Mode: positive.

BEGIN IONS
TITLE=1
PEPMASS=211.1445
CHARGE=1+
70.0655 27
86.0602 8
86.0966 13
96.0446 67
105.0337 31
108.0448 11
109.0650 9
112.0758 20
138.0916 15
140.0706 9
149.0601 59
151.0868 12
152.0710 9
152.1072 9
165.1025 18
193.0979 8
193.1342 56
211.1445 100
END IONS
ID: C11H19N2O2+; most likely C11H18N2O2 as [M+H]+. No structure assigned. Elutes at 122 s.
Candidates for C11H18N2O2 [M+H]+, with the chance of each: Cyclo(proline-leucine), CC(C)CC1NC(=O)C2CCCN2C1=O 13%; CC(=O)NCCCCNCc1ccco1 3%; 1-acetyl-N-(cyclopropylmethyl)pyrrolidine-2-carboxamide, CC(=O)N1CCCC1C(=O)NCC1CC1 3%; none of these 81%
Assigned peaks: 70.0655 C4H8N+; 86.0602 C4H8NO+; 86.0966 C5H12N+; 96.0446 C5H6NO+; 105.0337 C7H5O+; 108.0448 C6H6NO+; 109.0650 C7H9O+; 112.0758 C6H10NO+ loss of C5H9NO; 138.0916 C8H12NO+ loss of C3H7NO; 140.0706 C7H10NO2+ loss of C4H9N; 151.0868 C8H11N2O+ loss of C3H8O; 152.0710 C8H10NO2+ loss of C3H9N; 152.1072 C9H14NO+ loss of C2H5NO; 165.1025 C9H13N2O+ loss of C2H6O; 193.1342 C11H17N2O+ loss of H2O; 211.1445 precursor

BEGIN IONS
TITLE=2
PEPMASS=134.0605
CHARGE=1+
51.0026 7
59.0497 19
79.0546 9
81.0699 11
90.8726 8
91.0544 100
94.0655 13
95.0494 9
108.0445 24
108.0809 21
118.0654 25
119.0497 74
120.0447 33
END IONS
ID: Composition C8H8NO+; not identified further. Elutes at 122 s.
Assigned peaks: 79.0546 C6H7+ loss of C2HNO; 91.0544 C7H7+ loss of HNCO; 95.0494 C6H7O+ loss of C2HN; 108.0445 C6H6NO+ loss of C2H2; 120.0447 C7H6NO+ loss of CH2

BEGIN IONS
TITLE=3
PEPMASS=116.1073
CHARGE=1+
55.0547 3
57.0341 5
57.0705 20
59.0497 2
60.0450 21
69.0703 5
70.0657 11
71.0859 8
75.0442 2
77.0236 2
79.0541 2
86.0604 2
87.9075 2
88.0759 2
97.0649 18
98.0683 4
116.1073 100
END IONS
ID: Composition C6H14NO+; not identified further. Elutes at 123 s.
Assigned peaks: 55.0547 C4H7+ loss of C2H7NO; 57.0341 C3H5O+ loss of C3H9N; 57.0705 C4H9+ loss of C2H5NO; 59.0497 C3H7O+ loss of C3H7N; 60.0450 C2H6NO+ loss of C4H8; 69.0703 C5H9+ loss of CH5NO; 70.0657 C4H8N+ loss of C2H6O; 71.0859 C5H11+ loss of CH3NO; 86.0604 C4H8NO+ loss of C2H6; 88.0759 C4H10NO+ loss of C2H4; 116.1073 precursor

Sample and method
Organism or sample type: Homo sapiens
Acquired on: Q Exactive
Sample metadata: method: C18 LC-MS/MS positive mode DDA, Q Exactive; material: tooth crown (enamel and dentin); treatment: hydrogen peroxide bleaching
Project: phase 3 300 human teeth samples
